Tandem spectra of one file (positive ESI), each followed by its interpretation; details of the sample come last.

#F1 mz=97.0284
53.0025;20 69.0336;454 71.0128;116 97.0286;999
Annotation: The ion is C5H5O2+. RT = 164 s Collision energy 60.
Peak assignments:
- 97.0286 C5H5O2+ precursor
- 71.0128 C3H3O2+ (loss of C2H2)
- 69.0336 C4H5O+ (loss of CO)
- 53.0025 C3HO+ (loss of C2H4O)

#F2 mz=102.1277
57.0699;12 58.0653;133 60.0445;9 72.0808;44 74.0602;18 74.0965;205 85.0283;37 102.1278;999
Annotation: The ion is C6H16N+. Class: Organonitrogen compounds. RT = 165 s Collision energy 60.
Peak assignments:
- 102.1278 C6H16N+ precursor
- 74.0965 C4H12N+ (loss of C2H4)
- 72.0808 C4H10N+ (loss of C2H6)
- 58.0653 C3H8N+ (loss of C3H8)
- 57.0699 C4H9+ (loss of C2H7N)

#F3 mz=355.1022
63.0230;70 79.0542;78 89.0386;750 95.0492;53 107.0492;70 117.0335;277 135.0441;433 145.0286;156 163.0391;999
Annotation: [M+H]+, C16H18O9, O=C(C=Cc1ccc(O)c(O)c1)OC1CC(O)(C(=O)O)CC(O)C1O, Chlorogenic Acid [level 2] The isomer Cryptochlorogenic acid (O=C(C=Cc1ccc(O)c(O)c1)OC1C(O)CC(O)(C(=O)O)CC1O) fits about as well. Compound class: Organic oxygen compounds > Organooxygen compounds. RT = 165 s Collision energy 60.
Peak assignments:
- 163.0391 C9H7O3+
- 145.0286 C9H5O2+
- 135.0441 C8H7O2+
- 117.0335 C8H5O+
- 107.0492 C7H7O+
- 95.0492 C6H7O+
- 89.0386 C7H5+
- 79.0542 C6H7+
- 63.0230 C5H3+

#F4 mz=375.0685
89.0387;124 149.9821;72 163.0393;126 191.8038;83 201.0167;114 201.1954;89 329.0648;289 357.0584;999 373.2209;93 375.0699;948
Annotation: C16H16NaO9+; most likely C16H16O9 as [M+Na]+. No structure assigned. RT = 167 s Collision energy 60.
Peak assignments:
- 375.0699 C16H16NaO9+ precursor
- 357.0584 C16H14NaO8+ (loss of H2O)
- 201.0167 C9H6NaO4+
- 163.0393 C9H7O3+
- 89.0387 C7H5+
Ranked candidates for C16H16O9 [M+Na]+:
- Chlorogenoquinone (Not validated), O=C(C=CC1=CC(=O)C(=O)C=C1)OC1CC(O)(C(=O)O)CC(O)C1O (0.36)
- not listed (0.64)

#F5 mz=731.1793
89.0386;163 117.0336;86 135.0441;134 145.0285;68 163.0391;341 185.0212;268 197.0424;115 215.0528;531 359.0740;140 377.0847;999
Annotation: The ion is C32H36NaO18+. Class: Organooxygen compounds. RT = 169 s Collision energy 60.
Peak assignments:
- 377.0847 C16H18NaO9+
- 359.0740 C16H16NaO8+
- 215.0528 C7H12NaO6+
- 197.0424 C7H10NaO5+
- 185.0212 C9H6NaO3+
- 163.0391 C9H7O3+
- 145.0285 C9H5O2+
- 135.0441 C8H7O2+
- 117.0336 C8H5O+
- 89.0386 C7H5+

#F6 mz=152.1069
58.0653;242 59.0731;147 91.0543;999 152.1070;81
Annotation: The ion is C9H14NO+. Class: Benzene and substituted derivatives. RT = 170 s Collision energy 60.
Peak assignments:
- 152.1070 C9H14NO+ precursor
- 91.0543 C7H7+ (loss of C2H7NO)
- 58.0653 C3H8N+ (loss of C6H6O)
Ranked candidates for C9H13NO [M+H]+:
- N-Benzylethanolamine, OCCNCc1ccccc1 (0.26)
- N,N-dimethyl-1-phenylmethanamine oxide, C[N+](C)([O-])Cc1ccccc1 (0.06)
- not listed (0.68)

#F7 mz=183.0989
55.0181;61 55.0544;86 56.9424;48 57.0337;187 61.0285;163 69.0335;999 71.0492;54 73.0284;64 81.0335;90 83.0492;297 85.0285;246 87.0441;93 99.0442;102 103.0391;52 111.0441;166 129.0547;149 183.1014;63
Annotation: The ion is C8H16NaO3+. Another ion of the same compound would help confirm this. RT = 171 s Collision energy 60.
Peak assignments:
- 183.1014 C8H16NaO3+ precursor
- 103.0391 C4H7O3+ (loss of C4H9Na)
- 99.0442 C5H7O2+ (loss of C3H9NaO)
- 87.0441 C4H7O2+ (loss of C4H9NaO)
- 85.0285 C4H5O2+ (loss of C4H11NaO)
- 83.0492 C5H7O+
- 81.0335 C5H5O+
- 73.0284 C3H5O2+
- 71.0492 C4H7O+
- 69.0335 C4H5O+
- 61.0285 C2H5O2+
- 57.0337 C3H5O+
- 55.0544 C4H7+
- 55.0181 C3H3O+

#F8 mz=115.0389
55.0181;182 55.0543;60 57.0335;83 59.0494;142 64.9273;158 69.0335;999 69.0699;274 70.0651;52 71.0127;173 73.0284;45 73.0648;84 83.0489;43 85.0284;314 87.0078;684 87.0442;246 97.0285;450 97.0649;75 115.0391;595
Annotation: The ion is C5H7O3+. RT = 171 s Collision energy 60.
Peak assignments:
- 115.0391 C5H7O3+ precursor
- 97.0285 C5H5O2+ (loss of H2O)
- 87.0442 C4H7O2+ (loss of CO)
- 87.0078 C3H3O3+ (loss of C2H4)
- 85.0284 C4H5O2+ (loss of CH2O)
- 73.0284 C3H5O2+ (loss of C2H2O)
- 71.0127 C3H3O2+ (loss of C2H4O)
- 69.0335 C4H5O+ (loss of CH2O2)
- 59.0494 C3H7O+ (loss of C2O2)
- 57.0335 C3H5O+ (loss of C2H2O2)
- 55.0181 C3H3O+ (loss of C2H4O2)

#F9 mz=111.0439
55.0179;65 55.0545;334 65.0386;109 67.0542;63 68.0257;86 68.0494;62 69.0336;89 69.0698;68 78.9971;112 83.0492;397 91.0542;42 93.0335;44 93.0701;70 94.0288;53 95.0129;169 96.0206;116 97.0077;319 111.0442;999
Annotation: The ion is C6H7O2+. May be an in-source fragment. RT = 172 s Collision energy 60.
Peak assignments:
- 111.0442 C6H7O2+ precursor
- 96.0206 C5H4O2+•
- 95.0129 C5H3O2+ (loss of CH4)
- 93.0335 C6H5O+ (loss of H2O)
- 83.0492 C5H7O+ (loss of CO)
- 69.0336 C4H5O+ (loss of C2H2O)
- 67.0542 C5H7+ (loss of CO2)
- 65.0386 C5H5+ (loss of CH2O2)
- 55.0545 C4H7+ (loss of C2O2)
- 55.0179 C3H3O+ (loss of C3H4O)

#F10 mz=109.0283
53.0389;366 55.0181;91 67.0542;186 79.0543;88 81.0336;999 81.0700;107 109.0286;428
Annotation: The ion is C6H5O2+. RT = 172 s Collision energy 60.
Peak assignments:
- 109.0286 C6H5O2+ precursor
- 81.0336 C5H5O+ (loss of CO)
- 55.0181 C3H3O+ (loss of C3H2O)
- 53.0389 C4H5+ (loss of C2O2)
Ranked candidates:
- 1,4-benzoquinone, O=C1C=CC(=O)C=C1 as [M+H]+ (0.27)
- 5-Hydroxymethyl-2-furancarboxaldehyde, O=Cc1ccc(CO)o1 as [M+H-H2O]+ (0.10)
- 1,2-Benzoquinone, O=C1C=CC=CC1=O as [M+H]+ (0.06)
- not listed (0.57)

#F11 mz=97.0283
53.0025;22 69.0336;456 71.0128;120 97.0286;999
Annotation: The ion is C5H5O2+. RT = 173 s Collision energy 60.
Peak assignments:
- 97.0286 C5H5O2+ precursor
- 71.0128 C3H3O2+ (loss of C2H2)
- 69.0336 C4H5O+ (loss of CO)
- 53.0025 C3HO+ (loss of C2H4O)

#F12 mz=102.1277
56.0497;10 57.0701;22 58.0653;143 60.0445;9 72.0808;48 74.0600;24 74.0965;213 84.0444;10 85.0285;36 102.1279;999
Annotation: The ion is C6H16N+. Class: Organonitrogen compounds. RT = 174 s Collision energy 60.
Peak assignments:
- 102.1279 C6H16N+ precursor
- 74.0965 C4H12N+ (loss of C2H4)
- 72.0808 C4H10N+ (loss of C2H6)
- 58.0653 C3H8N+ (loss of C3H8)
- 57.0701 C4H9+ (loss of C2H7N)

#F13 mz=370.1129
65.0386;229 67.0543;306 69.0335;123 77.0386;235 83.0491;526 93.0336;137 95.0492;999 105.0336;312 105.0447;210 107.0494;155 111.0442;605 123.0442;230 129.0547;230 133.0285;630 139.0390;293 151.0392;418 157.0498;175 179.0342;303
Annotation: The ion is C16H20NO9+. RT = 177 s Collision energy 60.
Peak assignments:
- 179.0342 C9H7O4+
- 157.0498 C7H9O4+
- 151.0392 C8H7O3+
- 139.0390 C7H7O3+
- 133.0285 C8H5O2+
- 129.0547 C6H9O3+
- 123.0442 C7H7O2+
- 111.0442 C6H7O2+
- 107.0494 C7H7O+
- 105.0336 C7H5O+
- 95.0492 C6H7O+
- 93.0336 C6H5O+
- 83.0491 C5H7O+
- 77.0386 C6H5+
- 69.0335 C4H5O+
- 67.0543 C5H7+
- 65.0386 C5H5+

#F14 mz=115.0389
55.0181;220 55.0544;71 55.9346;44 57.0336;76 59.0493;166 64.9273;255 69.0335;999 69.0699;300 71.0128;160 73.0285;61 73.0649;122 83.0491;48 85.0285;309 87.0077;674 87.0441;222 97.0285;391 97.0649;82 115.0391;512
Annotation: The ion is C5H7O3+. RT = 180 s Collision energy 60.
Peak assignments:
- 115.0391 C5H7O3+ precursor
- 97.0285 C5H5O2+ (loss of H2O)
- 87.0441 C4H7O2+ (loss of CO)
- 87.0077 C3H3O3+ (loss of C2H4)
- 85.0285 C4H5O2+ (loss of CH2O)
- 73.0285 C3H5O2+ (loss of C2H2O)
- 71.0128 C3H3O2+ (loss of C2H4O)
- 69.0335 C4H5O+ (loss of CH2O2)
- 59.0493 C3H7O+ (loss of C2O2)
- 57.0336 C3H5O+ (loss of C2H2O2)
- 55.0181 C3H3O+ (loss of C2H4O2)

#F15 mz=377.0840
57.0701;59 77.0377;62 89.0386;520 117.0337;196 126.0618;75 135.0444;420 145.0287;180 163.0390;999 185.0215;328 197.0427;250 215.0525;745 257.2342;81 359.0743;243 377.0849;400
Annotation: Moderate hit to Chlorogenic Acid, O=C(C=Cc1ccc(O)c(O)c1)OC1CC(O)(C(=O)O)CC(O)C1O; C16H18O9 as [M+Na]+. The formula is firmer than the structure. Compound class: Organic oxygen compounds > Organooxygen compounds. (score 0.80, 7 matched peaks). RT = 181 s Collision energy 60.
Peak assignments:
- 377.0849 C16H18NaO9+ precursor
- 215.0525 C7H12NaO6+
- 197.0427 C7H10NaO5+
- 185.0215 C9H6NaO3+
- 163.0390 C9H7O3+
- 145.0287 C9H5O2+
- 135.0444 C8H7O2+
- 117.0337 C8H5O+

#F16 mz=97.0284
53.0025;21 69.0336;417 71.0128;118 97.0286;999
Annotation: The ion is C5H5O2+. RT = 181 s Collision energy 60.
Peak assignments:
- 97.0286 C5H5O2+ precursor
- 71.0128 C3H3O2+ (loss of C2H2)
- 69.0336 C4H5O+ (loss of CO)
- 53.0025 C3HO+ (loss of C2H4O)

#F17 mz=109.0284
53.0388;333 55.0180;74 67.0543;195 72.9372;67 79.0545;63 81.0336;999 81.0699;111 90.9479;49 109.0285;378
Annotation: The ion is C6H5O2+. RT = 182 s Collision energy 60.
Peak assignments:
- 109.0285 C6H5O2+ precursor
- 81.0336 C5H5O+ (loss of CO)
- 55.0180 C3H3O+ (loss of C3H2O)
- 53.0388 C4H5+ (loss of C2O2)
Ranked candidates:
- 1,4-benzoquinone, O=C1C=CC(=O)C=C1 as [M+H]+ (0.27)
- 5-Hydroxymethyl-2-furancarboxaldehyde, O=Cc1ccc(CO)o1 as [M+H-H2O]+ (0.10)
- 1,2-Benzoquinone, O=C1C=CC=CC1=O as [M+H]+ (0.06)
- not listed (0.57)

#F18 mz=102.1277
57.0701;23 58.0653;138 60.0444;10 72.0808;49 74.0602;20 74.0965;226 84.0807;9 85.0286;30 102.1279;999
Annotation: C6H16N+; most likely C6H15N as [M+H]+. No structure assigned. Class: Organonitrogen compounds. RT = 182 s Collision energy 60.
Peak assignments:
- 102.1279 C6H16N+ precursor
- 74.0965 C4H12N+ (loss of C2H4)
- 72.0808 C4H10N+ (loss of C2H6)
- 58.0653 C3H8N+ (loss of C3H8)
- 57.0701 C4H9+ (loss of C2H7N)
Ranked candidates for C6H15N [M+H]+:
- Triethylamine, CCN(CC)CC (0.45)
- not listed (0.55)

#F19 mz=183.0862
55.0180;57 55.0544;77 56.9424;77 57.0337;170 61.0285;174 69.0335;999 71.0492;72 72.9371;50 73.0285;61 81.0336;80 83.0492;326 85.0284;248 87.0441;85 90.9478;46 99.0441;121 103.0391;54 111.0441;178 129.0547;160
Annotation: Formula C6H14O6, ion [M+H]+. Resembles Mannitol (OCC(O)C(O)C(O)C(O)CO) but not peak for peak; possibly an isomer. A positional isomer or stereoisomer could give the same spectrum. Compound class: Organooxygen compounds. RT = 183 s Collision energy 60.
Peak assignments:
- 129.0547 C6H9O3+ (loss of 3 H2O)
- 111.0441 C6H7O2+ (loss of H8O4)
- 103.0391 C4H7O3+ (loss of C2H8O3)
- 99.0441 C5H7O2+ (loss of CH8O4)
- 87.0441 C4H7O2+ (loss of C2H8O4)
- 85.0284 C4H5O2+ (loss of C2H10O4)
- 83.0492 C5H7O+
- 81.0336 C5H5O+
- 73.0285 C3H5O2+
- 71.0492 C4H7O+
- 69.0335 C4H5O+
- 61.0285 C2H5O2+
- 57.0337 C3H5O+
- 55.0544 C4H7+
- 55.0180 C3H3O+

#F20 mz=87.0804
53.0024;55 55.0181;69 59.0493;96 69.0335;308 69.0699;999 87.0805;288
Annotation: C5H11O+; most likely C5H10O as [M+H]+. No structure assigned. Class: Organooxygen compounds. RT = 186 s Collision energy 60.
Peak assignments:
- 87.0805 C5H11O+ precursor
- 69.0699 C5H9+ (loss of H2O)
- 59.0493 C3H7O+ (loss of C2H4)
Ranked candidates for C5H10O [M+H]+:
- 2-methyl-3-buten-2-ol, C=CC(C)(C)O (0.33)
- Cyclopentanol, OC1CCCC1 (0.08)
- 2-Pentanone, CCCC(C)=O (0.03)
- Isovaleraldehyde, CC(C)CC=O (0.03)
- 2-methylbutanal, CCC(C)C=O (0.03)
- not listed (0.50)

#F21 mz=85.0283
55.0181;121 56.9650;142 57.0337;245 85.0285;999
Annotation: The ion is C4H5O2+. RT = 189 s Collision energy 60.
Peak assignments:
- 85.0285 C4H5O2+ precursor
- 57.0337 C3H5O+ (loss of CO)
- 55.0181 C3H3O+ (loss of CH2O)

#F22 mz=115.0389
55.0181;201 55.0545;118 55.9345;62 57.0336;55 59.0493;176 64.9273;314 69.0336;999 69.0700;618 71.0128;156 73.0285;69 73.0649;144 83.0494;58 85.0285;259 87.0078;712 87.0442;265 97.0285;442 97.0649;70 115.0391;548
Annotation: C5H7O3+; most likely C5H6O3 as [M+H]+. No structure assigned. RT = 190 s Collision energy 60.
Peak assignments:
- 115.0391 C5H7O3+ precursor
- 97.0285 C5H5O2+ (loss of H2O)
- 87.0442 C4H7O2+ (loss of CO)
- 87.0078 C3H3O3+ (loss of C2H4)
- 85.0285 C4H5O2+ (loss of CH2O)
- 73.0285 C3H5O2+ (loss of C2H2O)
- 71.0128 C3H3O2+ (loss of C2H4O)
- 69.0336 C4H5O+ (loss of CH2O2)
- 59.0493 C3H7O+ (loss of C2O2)
- 57.0336 C3H5O+ (loss of C2H2O2)
- 55.0181 C3H3O+ (loss of C2H4O2)
Ranked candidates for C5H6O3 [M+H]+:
- CC1=C(O)C(=O)CO1 (0.20)
- 3,4-dihydrodioxepin-5-one, O=C1C=COOCC1 (0.10)
- 2H-pyran-4,5-diol, OC1=CCOC=C1O (0.05)
- 2,7-dioxabicyclo[4.1.0]heptan-5-one, O=C1CCOC2OC12 (0.05)
- not listed (0.60)

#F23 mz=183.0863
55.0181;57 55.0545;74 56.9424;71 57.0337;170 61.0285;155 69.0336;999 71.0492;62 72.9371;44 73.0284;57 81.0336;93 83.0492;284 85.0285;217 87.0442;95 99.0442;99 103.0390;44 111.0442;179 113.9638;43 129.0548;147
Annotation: Formula C6H14O6, ion [M+H]+. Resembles Mannitol (OCC(O)C(O)C(O)C(O)CO) but not peak for peak; possibly an isomer. Compound class: Organooxygen compounds. RT = 192 s Collision energy 60.
Peak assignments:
- 129.0548 C6H9O3+ (loss of 3 H2O)
- 111.0442 C6H7O2+ (loss of H8O4)
- 103.0390 C4H7O3+ (loss of C2H8O3)
- 99.0442 C5H7O2+ (loss of CH8O4)
- 87.0442 C4H7O2+ (loss of C2H8O4)
- 85.0285 C4H5O2+ (loss of C2H10O4)
- 83.0492 C5H7O+
- 81.0336 C5H5O+
- 73.0284 C3H5O2+
- 71.0492 C4H7O+
- 69.0336 C4H5O+
- 61.0285 C2H5O2+
- 57.0337 C3H5O+
- 55.0545 C4H7+
- 55.0181 C3H3O+

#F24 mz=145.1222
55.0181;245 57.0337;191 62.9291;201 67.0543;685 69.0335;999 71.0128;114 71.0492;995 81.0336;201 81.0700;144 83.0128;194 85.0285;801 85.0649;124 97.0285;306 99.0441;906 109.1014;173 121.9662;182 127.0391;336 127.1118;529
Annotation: C8H17O2+; most likely C8H16O2 as [M+H]+. No structure assigned. RT = 193 s Collision energy 60.
Peak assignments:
- 127.1118 C8H15O+ (loss of H2O)
- 109.1014 C8H13+ (loss of 2 H2O)
- 85.0649 C5H9O+ (loss of C3H8O)
- 81.0700 C6H9+ (loss of C2H8O2)
- 71.0492 C4H7O+ (loss of C4H10O)
- 69.0335 C4H5O+ (loss of C4H12O)
- 67.0543 C5H7+ (loss of C3H10O2)
- 57.0337 C3H5O+ (loss of C5H12O)
- 55.0181 C3H3O+ (loss of C5H14O)

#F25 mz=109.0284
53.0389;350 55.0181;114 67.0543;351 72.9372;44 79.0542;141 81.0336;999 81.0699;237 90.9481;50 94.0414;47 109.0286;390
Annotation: The ion is C6H5O2+. RT = 194 s Collision energy 60.
Peak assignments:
- 109.0286 C6H5O2+ precursor
- 81.0336 C5H5O+ (loss of CO)
- 55.0181 C3H3O+ (loss of C3H2O)
- 53.0389 C4H5+ (loss of C2O2)
Ranked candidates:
- 5-Hydroxymethyl-2-furancarboxaldehyde, O=Cc1ccc(CO)o1 as [M+H-H2O]+ (0.43)
- 1,4-benzoquinone, O=C1C=CC(=O)C=C1 as [M+H]+ (0.04)
- not listed (0.53)

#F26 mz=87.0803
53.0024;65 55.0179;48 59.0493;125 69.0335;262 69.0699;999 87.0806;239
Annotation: C5H11O+; most likely C5H10O as [M+H]+. No structure assigned. Class: Organooxygen compounds. RT = 194 s Collision energy 60.
Peak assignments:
- 87.0806 C5H11O+ precursor
- 69.0699 C5H9+ (loss of H2O)
- 59.0493 C3H7O+ (loss of C2H4)
Ranked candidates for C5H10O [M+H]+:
- 2-methyl-3-buten-2-ol, C=CC(C)(C)O (0.33)
- Cyclopentanol, OC1CCCC1 (0.08)
- 2-Pentanone, CCCC(C)=O (0.03)
- Isovaleraldehyde, CC(C)CC=O (0.03)
- 2-methylbutanal, CCC(C)C=O (0.03)
- not listed (0.50)

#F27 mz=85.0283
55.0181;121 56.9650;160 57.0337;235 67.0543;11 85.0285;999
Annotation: The ion is C4H5O2+. RT = 198 s Collision energy 60.
Peak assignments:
- 85.0285 C4H5O2+ precursor
- 57.0337 C3H5O+ (loss of CO)
- 55.0181 C3H3O+ (loss of CH2O)

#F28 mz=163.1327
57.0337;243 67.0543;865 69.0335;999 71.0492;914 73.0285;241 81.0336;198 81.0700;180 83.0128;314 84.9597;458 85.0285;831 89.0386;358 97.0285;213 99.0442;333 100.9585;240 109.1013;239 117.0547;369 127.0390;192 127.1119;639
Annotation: C8H19O3+; most likely C8H18O3 as [M+H]+. No structure assigned. RT = 198 s Collision energy 60.
Peak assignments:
- 127.1119 C8H15O+ (loss of 2 H2O)
- 109.1013 C8H13+ (loss of 3 H2O)
- 81.0700 C6H9+ (loss of C2H10O3)
- 73.0285 C3H5O2+ (loss of C5H14O)
- 71.0492 C4H7O+ (loss of C4H12O2)
- 69.0335 C4H5O+ (loss of C4H14O2)
- 67.0543 C5H7+ (loss of C3H12O3)
- 57.0337 C3H5O+

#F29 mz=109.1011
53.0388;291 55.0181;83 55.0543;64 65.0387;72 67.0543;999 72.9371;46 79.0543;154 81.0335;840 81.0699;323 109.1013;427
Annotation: The ion is C8H13+. RT = 199 s Collision energy 60.
Peak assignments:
- 109.1013 C8H13+ precursor
- 81.0699 C6H9+ (loss of C2H4)
- 79.0543 C6H7+ (loss of C2H6)
- 67.0543 C5H7+ (loss of C3H6)
- 65.0387 C5H5+ (loss of C3H8)
- 55.0543 C4H7+ (loss of C4H6)
- 53.0388 C4H5+ (loss of C4H8)

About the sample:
Mass spectrometer: Thermo Q Exactive Orbitrap
Method: positive mode, data-dependent top5 MS2
Run type: pooled QC
Sample: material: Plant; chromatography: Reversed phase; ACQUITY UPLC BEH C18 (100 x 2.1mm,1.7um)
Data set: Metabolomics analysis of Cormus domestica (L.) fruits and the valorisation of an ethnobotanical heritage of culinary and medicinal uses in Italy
